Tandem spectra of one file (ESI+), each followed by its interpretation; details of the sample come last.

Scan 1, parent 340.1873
116.0707 (I=8) C5H10NO2+
120.0809 (I=5)
132.1020 (I=73) C6H14NO2+
167.1544 (I=12) C10H19N2+
181.0973 (I=100) C9H13N2O2+
192.1019 (I=4) C11H14NO2+
195.1493 (I=10) C11H19N2O+
197.1286 (I=6) C10H17N2O2+
209.0922 (I=90) C10H13N2O3+
210.0957 (I=5)
223.1443 (I=9) C12H19N2O2+
224.0920 (I=5) C11H14NO4+
229.1549 (I=11) C11H21N2O3+
295.1655 (I=10) C15H23N2O4+ (CH3NO lost)
322.1771 (I=4) C16H24N3O4+ (H2O lost)
323.1605 (I=13) C16H23N2O5+ (NH3 lost)
340.1866 (I=5) precursor
Likely formula C16H25N3O5 ([M+H]+, ion C16H26N3O5+). Confidence 0.90. tR 2.3 min.
Candidates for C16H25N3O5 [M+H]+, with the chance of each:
- CCC(C)C(NC(=O)C1CCCN1C(=O)C1CCC(=O)N1)C(=O)O (in silico) (0.07)
- CC(C)CC(NC(=O)C1CCCN1C(=O)C1CCC(=O)N1)C(=O)O (in silico) (0.04)
- none of these (0.89)

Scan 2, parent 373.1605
116.0707 (I=15) C5H10NO2+
118.0862 (I=6) C5H12NO2+
132.1020 (I=25) C6H14NO2+
154.0612 (I=7)
183.0919 (I=16) C12H11N2+
197.1286 (I=13) C10H17N2O2+
211.1807 (I=6) C12H23N2O+
213.0872 (I=14) C9H13N2O4+
213.1236 (I=17) C10H17N2O3+
215.1394 (I=18) C10H19N2O3+
238.1076 (I=35) C12H16NO4+
242.0662 (I=14) C10H12NO6+
252.1233 (I=63) C13H18NO4+
256.1181 (I=8) C12H18NO5+
261.1450 (I=13) C11H21N2O5+
270.1339 (I=26) C13H20NO5+
281.1499 (I=11) C14H21N2O4+ (C2H4O4 lost)
284.1133 (I=14) C13H18NO6+ (C3H7NO2 lost)
298.1289 (I=25) C14H20NO6+ (C2H5NO2 lost)
309.1445 (I=10) C15H21N2O5+ (CH2O2 + H2O lost)
327.1554 (I=100) C15H23N2O6+ (CH2O2 lost)
328.1583 (I=9)
Likely formula C16H24N2O8 ([M+H]+, ion C16H25N2O8+). Confidence 0.71. tR 2.4 min.

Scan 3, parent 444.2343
129.1023 (I=12) C6H13N2O+
130.0863 (I=7) C6H12NO2+
147.1129 (I=7) C6H15N2O2+
154.0864 (I=6) C8H12NO2+
229.1550 (I=7) C11H21N2O3+
249.1235 (I=5) C13H17N2O3+
252.1234 (I=6) C13H18NO4+
267.1342 (I=10) C13H19N2O4+
270.1339 (I=6) C13H20NO5+
285.1448 (I=38) C13H21N2O5+
295.1291 (I=21) C14H19N2O5+
298.1289 (I=10) C14H20NO6+
313.1397 (I=15) C14H21N2O6+
331.1502 (I=15) C14H23N2O7+
352.2230 (I=6) C18H30N3O4+ (C2H4O4 lost)
354.2391 (I=9) C18H32N3O4+ (C2H2O4 lost)
380.2182 (I=20) C19H30N3O5+ (CH2O2 + H2O lost)
398.2289 (I=100) C19H32N3O6+ (CH2O2 lost)
399.2325 (I=11)
426.2240 (I=5) C20H32N3O7+ (H2O lost)
444.2344 (I=94) precursor
Likely formula C20H33N3O8 ([M+H]+, ion C20H34N3O8+). Class: Carboxylic acids and derivatives. Confidence 0.93. tR 2.4 min.

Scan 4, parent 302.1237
111.0441 (I=4) C6H7O2+
118.0863 (I=34) C5H12NO2+
139.0391 (I=36) C7H7O3+
144.1021 (I=5) C7H14NO2+
157.0498 (I=6) C7H9O4+
167.0341 (I=20) C8H7O4+
192.1021 (I=5) C11H14NO2+
194.1177 (I=10) C11H16NO2+
220.0971 (I=16) C12H14NO3+ (CH6O4 lost)
238.1076 (I=100) C12H16NO4+ (CH2O2 + H2O lost)
239.1111 (I=7)
256.1182 (I=27) C12H18NO5+ (CH2O2 lost)
257.1862 (I=7)
266.1025 (I=9) C13H16NO5+ (2 H2O lost)
284.1132 (I=9) C13H18NO6+ (H2O lost)
Likely formula C13H19NO7 ([M+H]+, ion C13H20NO7+). Confidence 0.88. tR 2.2 min.

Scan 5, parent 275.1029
130.0653 (I=9) C9H8N+
159.0919 (I=79) C10H11N2+
184.0758 (I=13) C12H10NO+ (C2H5NO3 lost)
188.0707 (I=7) C11H10NO2+ (C3H5NO2 lost)
202.0864 (I=100) C12H12NO2+ (C2H3NO2 lost)
203.0898 (I=6)
229.0974 (I=4) C13H13N2O2+ (CH2O2 lost)
240.0657 (I=7) C14H10NO3+ (H2O + NH3 lost)
258.0764 (I=12) C14H12NO4+ (NH3 lost)
275.1026 (I=5) precursor
Likely formula C14H14N2O4 ([M+H]+, ion C14H15N2O4+). Confidence 0.98. tR 2.4 min.
Candidates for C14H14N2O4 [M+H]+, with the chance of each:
- CC1(C(=O)O)NC(C(=O)O)Cc2c1[nH]c1ccccc21 (0.31)
- O=C(O)CC1NC(C(=O)O)Cc2c1[nH]c1ccccc21 (in silico) (0.09)
- 3-(1H-indol-3-yl)-2-(2-oxopropanoylamino)propanoic acid, CC(=O)C(=O)NC(Cc1c[nH]c2ccccc12)C(=O)O (in silico) (0.03)
- none of these (0.57)

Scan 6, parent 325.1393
120.0809 (I=6)
177.0661 (I=5) C9H9N2O2+
191.0817 (I=100) C10H11N2O2+
192.0850 (I=4)
212.0532 (I=6)
225.0371 (I=5)
289.1182 (I=6) C15H17N2O4+ (2 H2O lost)
307.1291 (I=63) C15H19N2O5+ (H2O lost)
308.1133 (I=5) C15H18NO6+ (NH3 lost)
308.1325 (I=6)
325.1395 (I=32) precursor
The ion is C15H21N2O6+. Class: Diazanaphthalenes. Possibly formed in the source. Confidence 1.00. tR 2.3 min.

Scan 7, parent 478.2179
110.0714 (I=10) C5H8N3+
120.0809 (I=13)
129.1023 (I=26) C6H13N2O+
130.0864 (I=28) C6H12NO2+
147.1129 (I=29) C6H15N2O2+
249.1236 (I=25) C13H17N2O3+
263.1390 (I=12) C14H19N2O3+
267.1342 (I=13) C13H19N2O4+
277.1187 (I=23) C14H17N2O4+
286.1075 (I=11) C16H16NO4+
295.1292 (I=35) C14H19N2O5+
300.1707 (I=15) C17H22N3O2+
313.1400 (I=17) C14H21N2O6+
318.1816 (I=90) C17H24N3O3+
319.1850 (I=9)
332.1133 (I=23) C17H18NO6+
364.1872 (I=58) C18H26N3O5+
414.2028 (I=67) C22H28N3O5+ (CH2O2 + H2O lost)
432.2132 (I=65) C22H30N3O6+ (CH2O2 lost)
433.2175 (I=8)
460.2076 (I=23) C23H30N3O7+ (H2O lost)
478.2187 (I=100) precursor
Likely formula C23H31N3O8 ([M+H]+, ion C23H32N3O8+). Class: Carboxylic acids and derivatives. Confidence 0.95. tR 2.4 min.

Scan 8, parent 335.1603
112.0758 (I=10) C6H10NO+
142.0864 (I=100) C7H12NO2+
143.0898 (I=4)
152.0708 (I=44) C8H10NO2+
192.1021 (I=4) C11H14NO2+
229.1550 (I=6)
238.1076 (I=29) C12H16NO4+ (C5H7NO lost)
263.1393 (I=10) C14H19N2O3+ (C3H4O2 lost)
305.1498 (I=14) C16H21N2O4+ (CH2O lost)
317.1499 (I=42) C17H21N2O4+ (H2O lost)
318.1536 (I=5)
335.1604 (I=93) precursor
Likely formula C17H22N2O5 ([M+H]+, ion C17H23N2O5+). Class: Carboxylic acids and derivatives. Confidence 0.99. tR 2.1 min.

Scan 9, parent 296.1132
115.0391 (I=11) C5H7O3+
119.0493 (I=5) C8H7O+
123.0441 (I=5) C7H7O2+
136.0758 (I=62) C8H10NO+
147.0442 (I=5) C9H7O2+
165.0548 (I=49) C9H9O3+
182.0813 (I=30) C9H12NO3+
214.0864 (I=7) C13H12NO2+ (CH6O4 lost)
232.0971 (I=100) C13H14NO3+ (CH2O2 + H2O lost)
233.1006 (I=7)
250.1076 (I=8) C13H16NO4+ (CH2O2 lost)
260.0920 (I=10) C14H14NO4+ (2 H2O lost)
278.1025 (I=12) C14H16NO5+ (H2O lost)
Likely formula C14H17NO6 ([M+H]+, ion C14H18NO6+). Class: Carboxylic acids and derivatives. Confidence 1.00. tR 2.1 min.
Candidates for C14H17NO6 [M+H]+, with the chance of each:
- CC(CC(=O)O)C(=O)NC(Cc1ccc(O)cc1)C(=O)O (0.18)
- O=C(O)CCCC(=O)NC(Cc1ccc(O)cc1)C(=O)O (in silico) (0.12)
- none of these (0.70)

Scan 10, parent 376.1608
103.0390 (I=14) C4H7O3+
139.0390 (I=17) C7H7O3+
167.0340 (I=16) C8H7O4+
174.1126 (I=15) C8H16NO3+
192.1020 (I=9) C11H14NO2+
194.1177 (I=48) C11H16NO2+
220.0970 (I=20)
238.1075 (I=100) C12H16NO4+
239.1109 (I=7)
240.1232 (I=11) C12H18NO4+
256.1181 (I=37) C12H18NO5+
259.0815 (I=22) C11H15O7+
266.1025 (I=7) C13H16NO5+
268.1545 (I=7) C14H22NO4+
284.1131 (I=14) C13H18NO6+ (C3H8O3 lost)
294.1339 (I=7) C15H20NO5+ (CH6O4 lost)
312.1444 (I=17) C15H22NO6+ (CH2O2 + H2O lost)
313.1073 (I=15)
314.1600 (I=28) C15H24NO6+ (CH2O3 lost)
340.1395 (I=10) C16H22NO7+ (2 H2O lost)
358.1499 (I=81) C16H24NO8+ (H2O lost)
359.1534 (I=9)
Likely formula C16H25NO9 ([M+H]+, ion C16H26NO9+). Class: Carboxylic acids and derivatives. Confidence 0.99. tR 2.3 min.

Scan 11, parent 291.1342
163.0867 (I=9) C9H11N2O+
177.0660 (I=8) C9H9N2O2+
188.0707 (I=4) C11H10NO2+
191.0816 (I=63) C10H11N2O2+
192.0851 (I=3)
192.1019 (I=6) C11H14NO2+ (C4H5NO2 lost)
193.1054 (I=11)
229.0974 (I=7) C13H13N2O2+ (C2H6O2 lost)
247.1078 (I=5) C13H15N2O3+ (C2H4O lost)
291.1340 (I=100) precursor
Likely formula C15H18N2O4 ([M+H]+, ion C15H19N2O4+). Confidence 0.95. tR 2.2 min.

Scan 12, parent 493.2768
116.0707 (I=6) C5H10NO2+
120.0807 (I=7)
129.1024 (I=4) C6H13N2O+
136.0758 (I=9) C8H10NO+
173.1287 (I=4) C8H17N2O2+
199.1190 (I=5) C8H15N4O2+
201.1237 (I=7) C9H17N2O3+
227.1757 (I=5) C12H23N2O2+
231.1133 (I=4) C13H15N2O2+
251.1395 (I=5) C13H19N2O3+
255.1705 (I=4) C13H23N2O3+
259.1083 (I=7) C14H15N2O3+
263.1393 (I=16) C14H19N2O3+
279.1342 (I=6) C14H19N2O4+
281.1498 (I=6) C14H21N2O4+
309.1444 (I=4) C15H21N2O5+
380.1933 (I=12) C17H26N5O5+
390.2030 (I=5) C20H28N3O5+
410.2291 (I=7) C20H32N3O6+ (C3H5N3 lost)
458.2405 (I=9) C23H32N5O5+ (H2O + NH3 lost)
475.2671 (I=5) C23H35N6O5+ (H2O lost)
493.2775 (I=100) precursor
Likely formula C23H36N6O6 ([M+H]+, ion C23H37N6O6+). Class: Polypeptides. Confidence 0.92. tR 2.4 min.

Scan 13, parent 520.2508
112.0758 (I=85) C6H10NO+
116.0707 (I=15) C5H10NO2+
129.1023 (I=20) C6H13N2O+
132.0654 (I=16) C5H10NO3+
136.0758 (I=16) C8H10NO+
183.1495 (I=42) C10H19N2O+
187.1079 (I=22) C8H15N2O3+
211.1443 (I=59) C11H19N2O2+
224.0922 (I=16) C11H14NO4+
225.1600 (I=100) C12H21N2O2+
232.1184 (I=26) C10H18NO5+
235.1444 (I=46) C13H19N2O2+
253.1551 (I=48) C13H21N2O3+
261.1452 (I=21) C11H21N2O5+
309.1810 (I=35) C16H25N2O4+
337.1754 (I=21) C17H25N2O5+
358.1980 (I=58) C16H28N3O6+
400.2083 (I=37) C18H30N3O7+
436.2083 (I=53) C21H30N3O7+ (CH8O4 lost)
466.2192 (I=23) C22H32N3O8+ (3 H2O lost)
484.2296 (I=92) C22H34N3O9+ (2 H2O lost)
493.2114 (I=18)
Likely formula C22H37N3O11 ([M+H]+, ion C22H38N3O11+). Confidence 0.95. tR 2.3 min.

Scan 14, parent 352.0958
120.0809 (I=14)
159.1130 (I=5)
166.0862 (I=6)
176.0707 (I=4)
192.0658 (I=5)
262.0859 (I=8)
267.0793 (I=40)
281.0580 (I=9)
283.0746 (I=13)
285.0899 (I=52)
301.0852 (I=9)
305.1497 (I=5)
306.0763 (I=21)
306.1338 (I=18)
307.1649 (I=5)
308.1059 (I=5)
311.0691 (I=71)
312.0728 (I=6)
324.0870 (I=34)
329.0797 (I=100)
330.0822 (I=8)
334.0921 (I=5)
No annotation. tR 2.5 min.

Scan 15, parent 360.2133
116.0707 (I=6) C5H10NO2+
132.1020 (I=13) C6H14NO2+
169.0762 (I=6) C11H9N2+
183.1130 (I=9) C9H15N2O2+
197.0710 (I=8) C12H9N2O+
200.1283 (I=20) C10H18NO3+
201.1235 (I=100) C9H17N2O3+
202.1270 (I=6)
215.0817 (I=8)
217.1339 (I=8) C13H17N2O+
229.1185 (I=17) C10H17N2O4+
247.1291 (I=23) C10H19N2O5+
278.1026 (I=5)
297.1299 (I=25)
314.2079 (I=4) C15H28N3O4+ (CH2O2 lost)
315.1406 (I=12)
343.0929 (I=20)
Likely formula C16H29N3O6 ([M+H]+, ion C16H30N3O6+). Confidence 0.94. tR 2.5 min.

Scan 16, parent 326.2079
116.0707 (I=23) C5H10NO2+
183.1494 (I=100) C10H19N2O+
184.1527 (I=5)
211.1443 (I=48) C11H19N2O2+
229.1549 (I=8) C11H21N2O3+ (C5H7NO lost)
Likely formula C16H27N3O4 ([M+H]+, ion C16H28N3O4+). Confidence 0.99. tR 2.4 min.
Candidates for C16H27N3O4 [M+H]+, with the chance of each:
- Pro-Ile-Pro, CCC(C)C(NC(=O)C1CCCN1)C(=O)N1CCCC1C(=O)O (0.47)
- Pro-Leu-Pro, CC(C)CC(NC(=O)C1CCCN1)C(=O)N1CCCC1C(=O)O (0.14)
- none of these (0.39)

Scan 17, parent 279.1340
115.0756 (I=3) C6H11O2+
116.0707 (I=2) C5H10NO2+
120.0809 (I=27)
129.1021 (I=3) C6H13N2O+
130.0865 (I=3) C6H12NO2+
144.1022 (I=3) C7H14NO2+
148.1122 (I=2) C10H14N+
149.0234 (I=7) C8H5O3+
150.0552 (I=2) C8H8NO2+
150.0915 (I=2) C9H12NO+
166.0476 (I=11)
190.1227 (I=10) C12H16NO+ (C2H3NO3 lost)
216.1022 (I=20) C13H14NO2+ (CH5NO2 lost)
218.1182 (I=2) C13H16NO2+ (CH3NO2 lost)
233.1285 (I=8) C13H17N2O2+ (CH2O2 lost)
234.0761 (I=2) C12H12NO4+ (C2H7N lost)
234.1127 (I=20) C13H16NO3+ (CH3NO lost)
239.0893 (I=3)
250.1272 (I=2)
261.1232 (I=4) C14H17N2O3+ (H2O lost)
262.0710 (I=3)
279.1339 (I=100) precursor
The ion is C14H19N2O4+. Confidence 0.94. tR 2.3 min.

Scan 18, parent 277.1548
107.0492 (I=16) C7H7O+
136.0758 (I=100) C8H10NO+
137.0790 (I=5)
171.1129 (I=21) C8H15N2O2+
204.1384 (I=9)
232.1334 (I=10) C14H18NO2+ (CH3NO lost)
249.1599 (I=28) C14H21N2O2+ (CO lost)
277.1548 (I=49) precursor
C15H20N2O3, [M+H]+: Cyclo(Tyr-Leu) or an isomer (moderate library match). c1(O)ccc(CC2NC(=O)C(CC(C)C)NC2=O)cc1. (Organic acids and derivatives / Carboxylic acids and derivatives). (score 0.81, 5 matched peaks). tR 2.2 min.

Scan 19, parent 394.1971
120.0809 (I=55)
166.0617 (I=5) C7H8N3O2+
166.0865 (I=100) C9H12NO2+
167.0899 (I=5)
183.1130 (I=55) C9H15N2O2+
185.1651 (I=5) C10H21N2O+
194.1178 (I=5) C11H16NO2+
201.1236 (I=93) C9H17N2O3+
211.1079 (I=19) C10H15N2O3+
229.1185 (I=14) C10H17N2O4+
230.0815 (I=26) C13H12NO3+
238.1077 (I=5) C12H16NO4+
267.0793 (I=6)
281.0747 (I=7)
285.0904 (I=7)
311.0693 (I=26)
312.0720 (I=13)
314.1604 (I=7) C15H24NO6+ (C4H4N2 lost)
329.0800 (I=28)
330.0826 (I=17)
358.1509 (I=5)
394.1989 (I=5) precursor
Likely formula C19H27N3O6 ([M+H]+, ion C19H28N3O6+). Class: Polypeptides. Confidence 0.97. tR 2.3 min.
Candidates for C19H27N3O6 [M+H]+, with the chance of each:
- Glu-Val-Phe, CC(C)C(NC(=O)C(N)CCC(=O)O)C(=O)NC(Cc1ccccc1)C(=O)O (0.11)
- none of these (0.89)

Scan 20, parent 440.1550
136.0759 (I=60) C8H10NO+
139.0390 (I=22) C7H7O3+
165.0549 (I=13) C9H9O3+
167.0340 (I=21) C8H7O4+
169.0862 (I=12) C9H13O3+
182.0815 (I=14) C9H12NO3+
213.0872 (I=23)
229.1550 (I=16)
256.0970 (I=24) C15H14NO3+
258.1128 (I=100) C15H16NO3+
259.0816 (I=31) C11H15O7+
284.0920 (I=33)
286.1077 (I=24) C16H16NO4+
302.1026 (I=88) C16H16NO5+
303.1064 (I=10)
304.1183 (I=14) C16H18NO5+
316.1033 (I=10) C13H18NO8+
330.0975 (I=13) C17H16NO6+
357.1812 (I=29)
358.1292 (I=10) C19H20NO6+ (CH6O4 lost)
376.1394 (I=24) C19H22NO7+ (CH2O2 + H2O lost)
378.1553 (I=24) C19H24NO7+ (CH2O3 lost)
Likely formula C20H25NO10 ([M+H]+, ion C20H26NO10+). Confidence 0.92. tR 2.3 min.

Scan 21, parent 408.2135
120.0809 (I=51)
129.1023 (I=17) C6H13N2O+
130.0864 (I=54) C6H12NO2+
147.1129 (I=100) C6H15N2O2+
216.1022 (I=5) C13H14NO2+
225.1236 (I=18) C11H17N2O3+
231.1495 (I=24) C14H19N2O+
234.1127 (I=26) C13H16NO3+
243.1342 (I=5) C11H19N2O4+
244.0972 (I=5) C14H14NO3+
262.1076 (I=9) C14H16NO4+
294.1815 (I=58) C15H24N3O3+
295.1852 (I=5)
323.1968 (I=11) C17H27N2O4+ (C3H3NO2 lost)
327.1709 (I=4) C19H23N2O3+ (CH7NO3 lost)
372.1924 (I=5) C20H26N3O4+ (2 H2O lost)
390.2026 (I=14) C20H28N3O5+ (H2O lost)
408.2131 (I=17) precursor
Likely formula C20H29N3O6 ([M+H]+, ion C20H30N3O6+). Confidence 0.97. tR 2.2 min.

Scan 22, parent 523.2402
102.0551 (I=10) C4H8NO2+
116.0706 (I=9) C5H10NO2+
120.0808 (I=15)
130.0502 (I=8) C5H8NO3+
131.1180 (I=9) C6H15N2O+
166.0865 (I=23) C9H12NO2+
183.1131 (I=8) C9H15N2O2+
217.0822 (I=36) C8H13N2O5+
227.1755 (I=16) C12H23N2O2+
228.0507 (I=7) C9H10NO6+
229.1185 (I=35) C10H17N2O4+
231.1134 (I=8) C13H15N2O2+
245.0771 (I=100) C9H13N2O6+
277.1187 (I=26) C14H17N2O4+
295.1420 (I=8)
312.1562 (I=8) C14H22N3O5+
330.1661 (I=38) C14H24N3O6+
358.1613 (I=31) C15H24N3O7+
392.1452 (I=13) C18H22N3O7+
410.1559 (I=19) C18H24N3O8+
438.2248 (I=8) C21H32N3O7+ (C3H3NO2 lost)
523.2399 (I=11) precursor
Likely formula C24H34N4O9 ([M+H]+, ion C24H35N4O9+). Confidence 0.98. tR 2.4 min.

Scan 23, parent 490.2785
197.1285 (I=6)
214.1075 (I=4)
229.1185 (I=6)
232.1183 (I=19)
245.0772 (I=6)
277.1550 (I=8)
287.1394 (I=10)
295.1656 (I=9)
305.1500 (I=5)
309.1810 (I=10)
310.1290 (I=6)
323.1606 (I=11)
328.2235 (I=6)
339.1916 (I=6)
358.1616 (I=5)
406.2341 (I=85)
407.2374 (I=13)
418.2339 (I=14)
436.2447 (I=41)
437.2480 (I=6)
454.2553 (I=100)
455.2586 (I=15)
No annotation. tR 2.2 min.

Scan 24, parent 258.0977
113.0234 (I=10) C5H5O3+
118.0863 (I=8) C5H12NO2+
166.0864 (I=36) C9H12NO2+ (C2H4O4 lost)
168.1021 (I=5) C9H14NO2+ (C2H2O4 lost)
194.0813 (I=31) C10H12NO3+ (CH2O2 + H2O lost)
212.0919 (I=100) C10H14NO4+ (CH2O2 lost)
213.0953 (I=4)
240.0868 (I=5) C11H14NO5+ (H2O lost)
258.0974 (I=8) precursor
Likely formula C11H15NO6 ([M+H]+, ion C11H16NO6+). Class: Carboxylic acids and derivatives. Confidence 0.94. tR 2.2 min.

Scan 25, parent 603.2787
120.0809 (I=12)
127.0867 (I=77) C6H11N2O+
155.0816 (I=47) C7H11N2O2+
171.0765 (I=20) C7H11N2O3+
229.1338 (I=17) C14H17N2O+
250.1188 (I=8) C12H16N3O3+
257.1286 (I=17) C15H17N2O2+
268.1296 (I=20) C12H18N3O4+
279.1343 (I=10) C14H19N2O4+
290.1497 (I=13) C15H20N3O3+
318.1453 (I=16) C16H20N3O4+
325.1508 (I=31) C14H21N4O5+
347.1716 (I=13) C17H23N4O4+
375.1667 (I=22) C18H23N4O5+
387.1669 (I=11) C19H23N4O5+
444.2245 (I=71)
445.2281 (I=10)
449.2027 (I=10) C21H29N4O7+
454.2086 (I=21)
472.2196 (I=100) C23H30N5O6+
473.2222 (I=20)
546.2557 (I=9) C26H36N5O8+ (C2H3NO lost)
Likely formula C28H38N6O9 ([M+H]+, ion C28H39N6O9+). Confidence 0.98. tR 2.1 min.
Candidates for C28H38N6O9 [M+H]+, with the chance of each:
- NCC(=O)N1CCCC1C(=O)N1CC(O)CC1C(=O)NCC(=O)NC(Cc1ccccc1)C(=O)N1CC(O)CC1C(=O)O (in silico) (0.17)
- NCC(=O)N1CCCC1C(=O)NC(Cc1ccc(O)cc1)C(=O)NCC(=O)N1CCCC1C(=O)N1CC(O)CC1C(=O)O (0.03)
- none of these (0.80)

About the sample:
Source: Streptomyces sp. BK447
Acquired on: Q Exactive
Study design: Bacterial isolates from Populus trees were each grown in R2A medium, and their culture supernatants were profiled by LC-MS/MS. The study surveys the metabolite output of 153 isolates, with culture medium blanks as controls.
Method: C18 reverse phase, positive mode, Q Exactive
Strain: Streptomyces sp. BK447
Material: culture supernatant
Medium: R2A
Extract: methanol-water (1:1)
Dataset: Populus trees 153 microbial isolates
MassIVE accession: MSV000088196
